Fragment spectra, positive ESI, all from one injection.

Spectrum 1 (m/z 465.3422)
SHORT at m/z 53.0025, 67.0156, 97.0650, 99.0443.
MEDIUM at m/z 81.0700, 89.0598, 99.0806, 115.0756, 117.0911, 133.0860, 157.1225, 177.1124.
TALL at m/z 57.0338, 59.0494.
Composition C24H49O8+; not identified further. Class: Organooxygen compounds. Retention time: 18.5 min.
Annotated peaks: m/z 57.0338 C3H5O+; m/z 59.0494 C3H7O+; m/z 81.0700 C6H9+; m/z 89.0598 C4H9O2+; m/z 99.0806 C6H11O+; m/z 115.0756 C6H11O2+; m/z 117.0911 C6H13O2+; m/z 133.0860 C6H13O3+; m/z 157.1225 C9H17O2+; m/z 177.1124 C8H17O4+

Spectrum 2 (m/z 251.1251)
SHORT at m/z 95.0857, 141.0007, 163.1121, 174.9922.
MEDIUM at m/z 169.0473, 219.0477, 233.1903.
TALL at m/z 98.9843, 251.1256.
Composition C12H20NaO4+; not identified further. Retention time: 17.4 min.
Annotated peaks: m/z 169.0473 C6H10NaO4+ (C6H10 lost); m/z 251.1256 precursor

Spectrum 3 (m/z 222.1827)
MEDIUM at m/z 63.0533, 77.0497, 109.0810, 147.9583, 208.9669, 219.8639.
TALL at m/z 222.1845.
No annotation. Retention time: 19.1 min.

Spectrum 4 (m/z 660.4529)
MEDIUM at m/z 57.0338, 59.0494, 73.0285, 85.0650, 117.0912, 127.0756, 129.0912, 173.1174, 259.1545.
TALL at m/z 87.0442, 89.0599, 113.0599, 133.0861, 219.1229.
Likely formula C31H62O13 ([M+NH4]+, ion C31H66NO13+). Retention time: 17.5 min.
Ranked candidates for C31H62O13 [M+NH4]+: C=CCOCCOCCOCCOCCOCCOCCOCCOCCOCCOCCOCCOCCOCCCC 0.26; not listed 0.74
Annotated peaks: m/z 57.0338 C3H5O+; m/z 59.0494 C3H7O+; m/z 73.0285 C3H5O2+; m/z 85.0650 C5H9O+; m/z 87.0442 C4H7O2+; m/z 89.0599 C4H9O2+; m/z 113.0599 C6H9O2+; m/z 117.0912 C6H13O2+; m/z 127.0756 C7H11O2+; m/z 129.0912 C7H13O2+; m/z 133.0861 C6H13O3+; m/z 173.1174 C9H17O3+; m/z 219.1229 C10H19O5+; m/z 259.1545 C13H23O5+

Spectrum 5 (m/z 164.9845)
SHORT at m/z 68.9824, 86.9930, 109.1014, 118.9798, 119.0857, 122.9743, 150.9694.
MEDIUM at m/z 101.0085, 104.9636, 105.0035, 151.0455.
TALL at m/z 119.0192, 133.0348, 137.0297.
Unknown. Retention time: 19.9 min.

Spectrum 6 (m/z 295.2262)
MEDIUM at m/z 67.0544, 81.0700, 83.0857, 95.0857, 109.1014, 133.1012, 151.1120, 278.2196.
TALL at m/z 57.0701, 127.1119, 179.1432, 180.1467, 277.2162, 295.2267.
Composition C18H31O3+; not identified further. Retention time: 18.1 min.
Annotated peaks: m/z 57.0701 C4H9+; m/z 67.0544 C5H7+; m/z 81.0700 C6H9+; m/z 83.0857 C6H11+; m/z 95.0857 C7H11+; m/z 109.1014 C8H13+; m/z 127.1119 C8H15O+; m/z 133.1012 C10H13+; m/z 151.1120 C10H15O+; m/z 179.1432 C12H19O+; m/z 277.2162 C18H29O2+ (H2O lost); m/z 295.2267 precursor

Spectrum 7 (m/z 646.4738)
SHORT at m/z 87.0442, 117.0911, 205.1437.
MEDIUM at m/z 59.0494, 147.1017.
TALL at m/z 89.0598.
Likely formula C31H64O12 ([M+NH4]+, ion C31H68NO12+). Retention time: 18.0 min.
Ranked candidates for C31H64O12 [M+NH4]+: CC(CO)OCC(C)OCC(C)OCC(C)OCC(C)OCC(C)OCC(C)OCC(C)OCC(C)OCCOCCO (in silico) 0.13; COCC(O)COC(C)COC(C)COC(C)COC(C)COC(C)COC(C)COC(C)COC(C)COC(C)CO 0.06; CC(O)COC(C)COC(C)COC(C)COC(C)COC(C)COC(C)COC(C)COC(C)COCCOCCO (in silico) 0.03; not listed 0.78
Annotated peaks: m/z 59.0494 C3H7O+; m/z 87.0442 C4H7O2+; m/z 89.0598 C4H9O2+; m/z 117.0911 C6H13O2+; m/z 147.1017 C7H15O3+

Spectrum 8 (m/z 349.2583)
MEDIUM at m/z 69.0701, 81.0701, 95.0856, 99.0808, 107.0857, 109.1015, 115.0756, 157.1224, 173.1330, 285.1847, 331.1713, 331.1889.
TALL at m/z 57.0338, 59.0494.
Composition C18H37O6+; not identified further. Retention time: 17.6 min.
Annotated peaks: m/z 57.0338 C3H5O+; m/z 59.0494 C3H7O+; m/z 69.0701 C5H9+; m/z 81.0701 C6H9+; m/z 95.0856 C7H11+; m/z 99.0808 C6H11O+; m/z 107.0857 C8H11+; m/z 109.1015 C8H13+; m/z 115.0756 C6H11O2+; m/z 157.1224 C9H17O2+; m/z 173.1330 C13H17+

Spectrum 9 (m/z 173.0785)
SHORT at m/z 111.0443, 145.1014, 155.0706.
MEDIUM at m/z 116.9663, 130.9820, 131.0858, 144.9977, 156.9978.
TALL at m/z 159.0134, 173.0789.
No annotation. Retention time: 18.9 min.

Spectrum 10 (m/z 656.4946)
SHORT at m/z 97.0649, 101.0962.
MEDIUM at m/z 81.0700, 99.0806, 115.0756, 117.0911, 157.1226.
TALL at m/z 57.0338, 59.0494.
Likely formula C33H66O11 ([M+NH4]+, ion C33H70NO11+). Class: Organooxygen compounds. Retention time: 19.5 min.
Ranked candidates for C33H66O11 [M+NH4]+: C=CCOCC(C)OCC(C)OCC(C)OCC(C)OCC(C)OCC(C)OCC(C)OCC(C)OCC(C)OCC(C)O (in silico) 0.10; C=CCOC(C)COC(C)COC(C)COC(C)COC(C)COC(C)COC(C)COC(C)COC(C)COC(C)CO (in silico) 0.08; CCC(C)(C)C(=O)OCC(C)OCC(C)OCC(C)OCC(C)OCC(C)OCC(C)OCC(C)OCC(C)OCC(C)O 0.03; C=CCOCCCOCCCOCCCOCCCOCCCOCCCOCCCOCCCOCCCOCC(C)O 0.03; not listed 0.76
Annotated peaks: m/z 57.0338 C3H5O+; m/z 59.0494 C3H7O+; m/z 81.0700 C6H9+; m/z 99.0806 C6H11O+; m/z 115.0756 C6H11O2+; m/z 117.0911 C6H13O2+; m/z 157.1226 C9H17O2+

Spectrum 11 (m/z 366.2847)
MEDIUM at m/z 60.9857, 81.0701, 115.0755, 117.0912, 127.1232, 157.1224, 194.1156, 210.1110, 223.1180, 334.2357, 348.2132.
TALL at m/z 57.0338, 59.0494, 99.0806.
Likely formula C18H36O6 ([M+NH4]+, ion C18H40NO6+). Retention time: 17.6 min.
Ranked candidates for C18H36O6 [M+NH4]+: C=CCOCC(C)OCC(C)OCC(C)OCC(C)OCC(C)O 0.38; C=CCOC(C)COC(C)COC(C)COC(C)COC(C)CO 0.17; CC1COC(C)COC(C)COC(C)COC(C)COC(C)CO1 0.16; not listed 0.29
Annotated peaks: m/z 57.0338 C3H5O+; m/z 59.0494 C3H7O+; m/z 81.0701 C6H9+; m/z 99.0806 C6H11O+; m/z 115.0755 C6H11O2+; m/z 117.0912 C6H13O2+; m/z 157.1224 C9H17O2+; m/z 223.1180 C9H19O6+

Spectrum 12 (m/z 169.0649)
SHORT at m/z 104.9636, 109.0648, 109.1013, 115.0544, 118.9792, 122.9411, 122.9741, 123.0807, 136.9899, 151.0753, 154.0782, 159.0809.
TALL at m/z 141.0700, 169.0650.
Composition C12H9O+; not identified further. May be an in-source fragment. Retention time: 19.2 min.
Annotated peaks: m/z 115.0544 C9H7+ (C3H2O lost); m/z 141.0700 C11H9+ (CO lost); m/z 169.0650 precursor

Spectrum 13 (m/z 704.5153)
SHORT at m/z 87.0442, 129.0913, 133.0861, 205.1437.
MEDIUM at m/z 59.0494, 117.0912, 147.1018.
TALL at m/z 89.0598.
Likely formula C34H70O13 ([M+NH4]+, ion C34H74NO13+). Class: Organooxygen compounds. Retention time: 18.4 min.
Annotated peaks: m/z 59.0494 C3H7O+; m/z 87.0442 C4H7O2+; m/z 89.0598 C4H9O2+; m/z 117.0912 C6H13O2+; m/z 147.1018 C7H15O3+

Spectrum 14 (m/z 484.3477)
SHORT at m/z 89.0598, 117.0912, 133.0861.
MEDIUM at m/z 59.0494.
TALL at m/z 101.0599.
Likely formula C23H46O9 ([M+NH4]+, ion C23H50NO9+). Retention time: 17.7 min.
Annotated peaks: m/z 59.0494 C3H7O+; m/z 89.0598 C4H9O2+; m/z 101.0599 C5H9O2+

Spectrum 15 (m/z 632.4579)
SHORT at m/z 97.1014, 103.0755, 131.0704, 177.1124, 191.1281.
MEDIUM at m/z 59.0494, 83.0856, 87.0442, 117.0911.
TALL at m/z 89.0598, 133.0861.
Likely formula C30H62O12 ([M+NH4]+, ion C30H66NO12+). Class: Organooxygen compounds. Retention time: 17.6 min.
Ranked candidates for C30H62O12 [M+NH4]+: OCCCCCCCCCCOCCOCCOCCOCCOCCOCCOCCOCCOCCOCCO (in silico) 0.09; CCCCCCCCC(O)COCCOCCOCCOCCOCCOCCOCCOCCOCCOCCO (in silico) 0.05; not listed 0.86
Annotated peaks: m/z 59.0494 C3H7O+; m/z 83.0856 C6H11+; m/z 87.0442 C4H7O2+; m/z 89.0598 C4H9O2+; m/z 117.0911 C6H13O2+; m/z 133.0861 C6H13O3+; m/z 191.1281 C9H19O4+

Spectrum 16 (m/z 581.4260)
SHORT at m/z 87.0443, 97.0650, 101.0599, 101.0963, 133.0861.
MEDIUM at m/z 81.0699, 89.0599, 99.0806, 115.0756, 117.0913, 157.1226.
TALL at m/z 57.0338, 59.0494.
Composition C30H61O10+; not identified further. Class: Organooxygen compounds. Retention time: 19.2 min.
Annotated peaks: m/z 57.0338 C3H5O+; m/z 59.0494 C3H7O+; m/z 81.0699 C6H9+; m/z 89.0599 C4H9O2+; m/z 99.0806 C6H11O+; m/z 115.0756 C6H11O2+; m/z 117.0913 C6H13O2+; m/z 133.0861 C6H13O3+; m/z 157.1226 C9H17O2+

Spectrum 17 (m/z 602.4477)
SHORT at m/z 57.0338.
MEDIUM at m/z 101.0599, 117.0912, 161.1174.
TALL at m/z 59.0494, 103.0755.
Likely formula C29H60O11 ([M+NH4]+, ion C29H64NO11+). Class: Organooxygen compounds. Retention time: 18.0 min.
Ranked candidates for C29H60O11 [M+NH4]+: CC(O)COC(C)COC(C)COC(C)COC(C)COC(C)COC(C)COC(C)COC(C)COCCO (in silico) 0.13; CC(CO)OCC(C)OCC(C)OCC(C)OCC(C)OCC(C)OCC(C)OCC(C)OCC(C)OCCO (in silico) 0.09; CCOCC(O)COC(C)COC(C)COC(C)COC(C)COC(C)COC(C)COC(C)COC(C)CO 0.04; not listed 0.74
Annotated peaks: m/z 59.0494 C3H7O+; m/z 101.0599 C5H9O2+; m/z 103.0755 C5H11O2+; m/z 117.0912 C6H13O2+; m/z 161.1174 C8H17O3+

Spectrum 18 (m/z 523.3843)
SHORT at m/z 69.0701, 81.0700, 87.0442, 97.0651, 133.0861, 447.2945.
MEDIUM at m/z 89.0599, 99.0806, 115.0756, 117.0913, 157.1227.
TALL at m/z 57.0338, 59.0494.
Composition C27H55O9+; not identified further. Class: Organooxygen compounds. Retention time: 18.9 min.
Annotated peaks: m/z 57.0338 C3H5O+; m/z 59.0494 C3H7O+; m/z 81.0700 C6H9+; m/z 89.0599 C4H9O2+; m/z 99.0806 C6H11O+; m/z 115.0756 C6H11O2+; m/z 117.0913 C6H13O2+; m/z 133.0861 C6H13O3+; m/z 157.1227 C9H17O2+

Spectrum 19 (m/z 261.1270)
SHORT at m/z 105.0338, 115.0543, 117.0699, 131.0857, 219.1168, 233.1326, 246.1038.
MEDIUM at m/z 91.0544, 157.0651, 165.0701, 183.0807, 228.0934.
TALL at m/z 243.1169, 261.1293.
Composition C19H17O+; not identified further. Retention time: 18.4 min.
Annotated peaks: m/z 91.0544 C7H7+; m/z 157.0651 C11H9O+; m/z 165.0701 C13H9+ (C6H8O lost); m/z 183.0807 C13H11O+ (C6H6 lost); m/z 228.0934 C18H12+•; m/z 233.1326 C18H17+ (CO lost); m/z 243.1169 C19H15+ (H2O lost); m/z 261.1293 precursor

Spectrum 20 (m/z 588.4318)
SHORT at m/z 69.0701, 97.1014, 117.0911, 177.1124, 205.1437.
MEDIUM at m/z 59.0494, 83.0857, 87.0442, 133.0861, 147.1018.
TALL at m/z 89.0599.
Likely formula C28H58O11 ([M+NH4]+, ion C28H62NO11+). Class: Organooxygen compounds. Retention time: 17.5 min.
Ranked candidates for C28H58O11 [M+NH4]+: CC(CO)OCC(C)OCC(C)OCC(C)OCC(C)OCC(C)OCC(C)OCC(C)OCCOCCO (in silico) 0.19; CC(O)COC(C)COC(C)COC(C)COC(C)COC(C)COC(C)COC(C)COCCOCCO (in silico) 0.03; not listed 0.78
Annotated peaks: m/z 59.0494 C3H7O+; m/z 83.0857 C6H11+; m/z 87.0442 C4H7O2+; m/z 89.0599 C4H9O2+; m/z 97.1014 C7H13+; m/z 133.0861 C6H13O3+; m/z 147.1018 C7H15O3+

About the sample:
MS platform: Q Exactive HF
Preparation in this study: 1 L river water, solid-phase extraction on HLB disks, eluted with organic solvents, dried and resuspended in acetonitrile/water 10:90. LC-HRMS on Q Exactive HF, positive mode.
Setting: river, Luxembourg monitoring
Material: river surface water
Extract: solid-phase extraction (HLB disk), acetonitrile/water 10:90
Method: LC-HRMS Q Exactive HF, positive mode
Study: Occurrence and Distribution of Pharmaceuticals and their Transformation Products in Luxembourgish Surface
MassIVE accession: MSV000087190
